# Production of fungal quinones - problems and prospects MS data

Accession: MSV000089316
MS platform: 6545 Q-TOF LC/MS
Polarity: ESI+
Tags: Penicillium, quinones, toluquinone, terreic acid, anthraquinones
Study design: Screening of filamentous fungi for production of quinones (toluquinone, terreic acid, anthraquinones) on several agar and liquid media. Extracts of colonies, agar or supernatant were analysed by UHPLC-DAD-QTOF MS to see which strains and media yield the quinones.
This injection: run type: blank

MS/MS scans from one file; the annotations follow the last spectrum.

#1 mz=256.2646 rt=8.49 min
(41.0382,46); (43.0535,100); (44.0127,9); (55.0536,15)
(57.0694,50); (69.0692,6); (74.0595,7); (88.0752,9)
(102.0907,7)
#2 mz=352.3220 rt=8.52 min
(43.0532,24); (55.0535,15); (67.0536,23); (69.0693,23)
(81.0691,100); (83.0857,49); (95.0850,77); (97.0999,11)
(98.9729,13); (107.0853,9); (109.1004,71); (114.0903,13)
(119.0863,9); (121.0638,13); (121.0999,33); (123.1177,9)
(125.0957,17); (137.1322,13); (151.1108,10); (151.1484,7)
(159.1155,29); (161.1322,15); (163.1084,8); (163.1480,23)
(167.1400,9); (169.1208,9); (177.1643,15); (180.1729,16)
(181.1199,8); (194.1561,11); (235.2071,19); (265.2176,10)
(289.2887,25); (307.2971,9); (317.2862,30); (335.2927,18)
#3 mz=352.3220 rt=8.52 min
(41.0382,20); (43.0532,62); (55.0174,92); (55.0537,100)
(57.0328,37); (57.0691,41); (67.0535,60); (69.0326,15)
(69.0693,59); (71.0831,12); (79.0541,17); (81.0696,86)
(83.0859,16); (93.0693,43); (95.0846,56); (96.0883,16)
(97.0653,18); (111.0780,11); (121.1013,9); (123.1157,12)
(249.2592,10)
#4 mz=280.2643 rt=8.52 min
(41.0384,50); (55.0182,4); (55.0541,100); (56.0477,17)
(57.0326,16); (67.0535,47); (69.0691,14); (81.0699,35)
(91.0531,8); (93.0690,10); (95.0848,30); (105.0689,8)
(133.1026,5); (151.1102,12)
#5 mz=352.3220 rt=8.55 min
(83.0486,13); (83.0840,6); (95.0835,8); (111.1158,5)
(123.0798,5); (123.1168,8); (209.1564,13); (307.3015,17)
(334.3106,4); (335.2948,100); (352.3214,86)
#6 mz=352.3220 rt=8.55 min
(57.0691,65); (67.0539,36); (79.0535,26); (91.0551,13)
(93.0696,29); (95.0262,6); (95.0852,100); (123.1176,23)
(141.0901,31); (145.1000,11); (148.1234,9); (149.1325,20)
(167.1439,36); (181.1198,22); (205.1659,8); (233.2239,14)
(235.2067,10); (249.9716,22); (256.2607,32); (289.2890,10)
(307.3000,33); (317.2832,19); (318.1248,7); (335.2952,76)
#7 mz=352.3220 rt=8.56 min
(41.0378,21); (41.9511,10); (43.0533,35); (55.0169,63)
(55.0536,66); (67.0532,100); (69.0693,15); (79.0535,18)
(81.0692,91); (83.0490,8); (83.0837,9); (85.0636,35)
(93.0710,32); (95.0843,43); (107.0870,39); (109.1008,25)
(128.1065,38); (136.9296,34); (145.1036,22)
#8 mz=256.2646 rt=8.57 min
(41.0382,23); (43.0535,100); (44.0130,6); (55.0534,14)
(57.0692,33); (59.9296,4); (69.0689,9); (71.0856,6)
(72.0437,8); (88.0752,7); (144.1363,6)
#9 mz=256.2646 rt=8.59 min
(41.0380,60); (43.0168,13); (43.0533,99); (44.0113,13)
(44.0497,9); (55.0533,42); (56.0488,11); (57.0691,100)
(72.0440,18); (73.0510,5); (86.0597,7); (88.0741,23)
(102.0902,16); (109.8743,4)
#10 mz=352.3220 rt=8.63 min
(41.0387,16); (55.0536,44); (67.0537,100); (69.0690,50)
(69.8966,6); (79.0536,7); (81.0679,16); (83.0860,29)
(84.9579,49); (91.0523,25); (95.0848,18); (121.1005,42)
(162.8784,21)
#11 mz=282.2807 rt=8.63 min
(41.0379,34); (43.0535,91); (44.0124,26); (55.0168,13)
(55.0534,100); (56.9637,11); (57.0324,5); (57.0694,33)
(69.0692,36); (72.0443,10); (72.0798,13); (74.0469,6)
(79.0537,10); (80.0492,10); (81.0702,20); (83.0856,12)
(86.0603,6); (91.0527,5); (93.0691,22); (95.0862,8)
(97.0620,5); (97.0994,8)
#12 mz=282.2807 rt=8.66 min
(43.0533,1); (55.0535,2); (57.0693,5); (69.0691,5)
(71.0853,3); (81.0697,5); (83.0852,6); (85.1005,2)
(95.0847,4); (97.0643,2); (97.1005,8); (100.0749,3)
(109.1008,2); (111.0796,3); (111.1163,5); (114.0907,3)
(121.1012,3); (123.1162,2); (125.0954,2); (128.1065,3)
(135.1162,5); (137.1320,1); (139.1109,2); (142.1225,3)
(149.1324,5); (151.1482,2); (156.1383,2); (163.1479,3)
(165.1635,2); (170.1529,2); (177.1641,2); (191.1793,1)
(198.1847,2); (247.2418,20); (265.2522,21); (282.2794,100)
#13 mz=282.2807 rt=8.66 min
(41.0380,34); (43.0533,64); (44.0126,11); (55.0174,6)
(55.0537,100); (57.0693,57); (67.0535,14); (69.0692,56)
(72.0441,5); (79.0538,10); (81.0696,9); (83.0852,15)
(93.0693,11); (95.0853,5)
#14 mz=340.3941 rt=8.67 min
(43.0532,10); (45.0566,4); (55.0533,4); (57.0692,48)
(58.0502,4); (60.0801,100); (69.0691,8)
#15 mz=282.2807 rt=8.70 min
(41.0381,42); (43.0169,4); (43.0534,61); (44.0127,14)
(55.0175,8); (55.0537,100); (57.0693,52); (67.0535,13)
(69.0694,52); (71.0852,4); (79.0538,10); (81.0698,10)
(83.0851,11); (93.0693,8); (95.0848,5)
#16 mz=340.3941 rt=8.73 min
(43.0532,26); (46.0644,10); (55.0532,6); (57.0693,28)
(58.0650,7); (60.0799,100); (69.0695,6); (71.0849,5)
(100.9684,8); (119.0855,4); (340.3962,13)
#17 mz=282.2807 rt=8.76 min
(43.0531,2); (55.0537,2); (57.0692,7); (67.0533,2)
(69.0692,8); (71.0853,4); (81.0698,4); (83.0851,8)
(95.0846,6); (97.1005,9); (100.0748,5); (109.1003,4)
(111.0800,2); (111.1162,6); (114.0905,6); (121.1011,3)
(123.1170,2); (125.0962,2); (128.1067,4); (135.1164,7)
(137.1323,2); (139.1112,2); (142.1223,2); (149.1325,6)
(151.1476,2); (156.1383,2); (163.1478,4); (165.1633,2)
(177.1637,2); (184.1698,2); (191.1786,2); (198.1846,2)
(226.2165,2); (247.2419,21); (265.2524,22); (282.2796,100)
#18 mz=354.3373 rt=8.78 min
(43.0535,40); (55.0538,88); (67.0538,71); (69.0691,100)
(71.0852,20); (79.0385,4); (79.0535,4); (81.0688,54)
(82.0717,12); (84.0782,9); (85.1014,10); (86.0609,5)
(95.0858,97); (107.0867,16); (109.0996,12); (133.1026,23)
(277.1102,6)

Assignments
1 (256.2646): Composition C16H34NO+; not identified further. Co-elutes with 6, which gives this ion as a fragment: possibly formed in the source.
Fragment ions: 41.0382 C3H5+; 43.0535 C3H7+; 44.0127 CH2NO+; 55.0536 C4H7+; 57.0694 C4H9+; 69.0692 C5H9+; 74.0595 C3H8NO+; 88.0752 C4H10NO+; 102.0907 C5H12NO+
2 (352.3220): Composition C22H42NO2+; not identified further.
Fragment ions: 43.0532 C3H7+; 55.0535 C4H7+; 67.0536 C5H7+; 69.0693 C5H9+; 81.0691 C6H9+; 83.0857 C6H11+; 95.0850 C7H11+; 97.0999 C7H13+; 107.0853 C8H11+; 109.1004 C8H13+; 114.0903 C6H12NO+; 121.0638 C8H9O+; 121.0999 C9H13+; 125.0957 C8H13O+; 137.1322 C10H17+; 151.1108 C10H15O+; 151.1484 C11H19+; 159.1155 C12H15+; 161.1322 C12H17+; 163.1480 C12H19+; 169.1208 C10H17O2+; 289.2887 C21H37+; 307.2971 C21H39O+; 335.2927 C22H39O2+
3 (352.3220): Composition C22H42NO2+; not identified further.
Fragment ions: 41.0382 C3H5+; 43.0532 C3H7+; 55.0174 C3H3O+; 55.0537 C4H7+; 57.0328 C3H5O+; 57.0691 C4H9+; 67.0535 C5H7+; 69.0326 C4H5O+; 69.0693 C5H9+; 79.0541 C6H7+; 81.0696 C6H9+; 83.0859 C6H11+; 93.0693 C7H9+; 95.0846 C7H11+; 97.0653 C6H9O+; 121.1013 C9H13+; 123.1157 C9H15+
4 (280.2643): Composition C18H34NO+; not identified further. (p = 1.00).
Fragment ions: 41.0384 C3H5+; 55.0182 C3H3O+; 55.0541 C4H7+; 57.0326 C3H5O+; 67.0535 C5H7+; 69.0691 C5H9+; 81.0699 C6H9+; 91.0531 C7H7+; 93.0690 C7H9+; 95.0848 C7H11+; 105.0689 C8H9+
5 (352.3220): Composition C22H42NO2+; not identified further. (p = 0.96).
Fragment ions: 83.0486 C5H7O+; 111.1158 C8H15+; 123.0798 C8H11O+; 123.1168 C9H15+; 334.3106 C22H40NO+; 335.2948 C22H39O2+; 352.3214 C22H42NO2+ precursor
6 (352.3220): Composition C22H42NO2+; not identified further. (p = 0.98).
Fragment ions: 57.0691 C4H9+; 67.0539 C5H7+; 79.0535 C6H7+; 93.0696 C7H9+; 95.0852 C7H11+; 141.0901 C8H13O2+; 145.1000 C11H13+; 149.1325 C11H17+; 289.2890 C21H37+; 307.3000 C21H39O+; 317.2832 C22H37O+
7 (352.3220): Composition C22H42NO2+; not identified further.
Fragment ions: 41.0378 C3H5+; 43.0533 C3H7+; 55.0169 C3H3O+; 55.0536 C4H7+; 67.0532 C5H7+; 69.0693 C5H9+; 79.0535 C6H7+; 81.0692 C6H9+; 83.0490 C5H7O+; 85.0636 C5H9O+; 95.0843 C7H11+; 109.1008 C8H13+; 128.1065 C7H14NO+
8 (256.2646): Composition C16H34NO+; not identified further. (p = 1.00).
Fragment ions: 41.0382 C3H5+; 43.0535 C3H7+; 44.0130 CH2NO+; 55.0534 C4H7+; 57.0692 C4H9+; 69.0689 C5H9+; 71.0856 C5H11+; 72.0437 C3H6NO+; 88.0752 C4H10NO+
9 (256.2646): Ion C16H34NO+, likely [M+H]+ of C16H33NO; structure open.
Fragment ions: 41.0380 C3H5+; 43.0168 C2H3O+; 43.0533 C3H7+; 44.0497 C2H6N+; 55.0533 C4H7+; 56.0488 C3H6N+; 57.0691 C4H9+; 72.0440 C3H6NO+; 86.0597 C4H8NO+; 102.0902 C5H12NO+
10 (352.3220): Composition C22H42NO2+; not identified further. (p = 0.98).
Fragment ions: 41.0387 C3H5+; 55.0536 C4H7+; 67.0537 C5H7+; 69.0690 C5H9+; 79.0536 C6H7+; 83.0860 C6H11+; 95.0848 C7H11+; 121.1005 C9H13+
11 (282.2807): Ion C18H36NO+, likely [M+H]+ of C18H35NO; structure open. (p = 0.95).
Fragment ions: 41.0379 C3H5+; 43.0535 C3H7+; 44.0124 CH2NO+; 55.0168 C3H3O+; 55.0534 C4H7+; 57.0324 C3H5O+; 57.0694 C4H9+; 69.0692 C5H9+; 72.0443 C3H6NO+; 72.0798 C4H10N+; 79.0537 C6H7+; 80.0492 C5H6N+; 81.0702 C6H9+; 83.0856 C6H11+; 86.0603 C4H8NO+; 93.0691 C7H9+; 95.0862 C7H11+
12 (282.2807): Composition C18H36NO+; not identified further. Likely class: Fatty Acyls. Possibly formed in the source.
Fragment ions: 43.0533 C3H7+; 55.0535 C4H7+; 57.0693 C4H9+; 69.0691 C5H9+; 71.0853 C5H11+; 81.0697 C6H9+; 83.0852 C6H11+; 85.1005 C6H13+; 95.0847 C7H11+; 97.0643 C6H9O+; 97.1005 C7H13+; 100.0749 C5H10NO+; 109.1008 C8H13+; 111.0796 C7H11O+; 111.1163 C8H15+; 114.0907 C6H12NO+; 121.1012 C9H13+; 123.1162 C9H15+; 125.0954 C8H13O+; 128.1065 C7H14NO+; 135.1162 C10H15+; 137.1320 C10H17+; 139.1109 C9H15O+; 142.1225 C8H16NO+; 149.1324 C11H17+; 151.1482 C11H19+; 156.1383 C9H18NO+; 165.1635 C12H21+; 170.1529 C10H20NO+; 198.1847 C12H24NO+; 247.2418 C18H31+; 265.2522 C18H33O+; 282.2794 C18H36NO+ precursor
13 (282.2807): Composition C18H36NO+; not identified further. Possibly formed in the source. (p = 1.00).
Fragment ions: 41.0380 C3H5+; 43.0533 C3H7+; 44.0126 CH2NO+; 55.0174 C3H3O+; 55.0537 C4H7+; 57.0693 C4H9+; 67.0535 C5H7+; 69.0692 C5H9+; 72.0441 C3H6NO+; 79.0538 C6H7+; 81.0696 C6H9+; 83.0852 C6H11+; 93.0693 C7H9+; 95.0853 C7H11+
14 (340.3941): Composition C23H50N+; not identified further. (p = 1.00).
Fragment ions: 43.0532 C3H7+; 55.0533 C4H7+; 57.0692 C4H9+; 60.0801 C3H10N+; 69.0691 C5H9+
Candidates for C23H50N [M]+, with the chance of each: Eicosyltrimethylammonium, CCCCCCCCCCCCCCCCCCCC[N+](C)(C)C (0.30); CC(C)CCCC(C)CCCC(C)CCCC(C)CC[N+](C)(C)C (0.04); none of these (0.66)
15 (282.2807): Composition C18H36NO+; not identified further. Possibly formed in the source.
Fragment ions: 41.0381 C3H5+; 43.0169 C2H3O+; 43.0534 C3H7+; 44.0127 CH2NO+; 55.0175 C3H3O+; 55.0537 C4H7+; 57.0693 C4H9+; 67.0535 C5H7+; 69.0694 C5H9+; 71.0852 C5H11+; 79.0538 C6H7+; 81.0698 C6H9+; 83.0851 C6H11+; 93.0693 C7H9+; 95.0848 C7H11+
16 (340.3941): Composition C23H50N+; not identified further. (p = 1.00).
Fragment ions: 43.0532 C3H7+; 46.0644 C2H8N+; 55.0532 C4H7+; 57.0693 C4H9+; 58.0650 C3H8N+; 60.0799 C3H10N+; 69.0695 C5H9+; 71.0849 C5H11+; 340.3962 C23H50N+ precursor
Candidates for C23H50N [M]+, with the chance of each: Eicosyltrimethylammonium, CCCCCCCCCCCCCCCCCCCC[N+](C)(C)C (0.30); CC(C)CCCC(C)CCCC(C)CCCC(C)CC[N+](C)(C)C (0.04); none of these (0.66)
17 (282.2807): Composition C18H36NO+; not identified further. Possibly formed in the source.
Fragment ions: 43.0531 C3H7+; 55.0537 C4H7+; 57.0692 C4H9+; 67.0533 C5H7+; 69.0692 C5H9+; 71.0853 C5H11+; 81.0698 C6H9+; 83.0851 C6H11+; 95.0846 C7H11+; 97.1005 C7H13+; 100.0748 C5H10NO+; 109.1003 C8H13+; 111.0800 C7H11O+; 111.1162 C8H15+; 114.0905 C6H12NO+; 121.1011 C9H13+; 123.1170 C9H15+; 125.0962 C8H13O+; 128.1067 C7H14NO+; 135.1164 C10H15+; 137.1323 C10H17+; 139.1112 C9H15O+; 142.1223 C8H16NO+; 149.1325 C11H17+; 151.1476 C11H19+; 156.1383 C9H18NO+; 165.1633 C12H21+; 184.1698 C11H22NO+; 198.1846 C12H24NO+; 226.2165 C14H28NO+; 247.2419 C18H31+; 265.2524 C18H33O+; 282.2796 C18H36NO+ precursor
18 (354.3373): Composition C22H44NO2+; not identified further. (p = 0.99).
Fragment ions: 43.0535 C3H7+; 55.0538 C4H7+; 67.0538 C5H7+; 69.0691 C5H9+; 71.0852 C5H11+; 79.0535 C6H7+; 81.0688 C6H9+; 85.1014 C6H13+; 95.0858 C7H11+
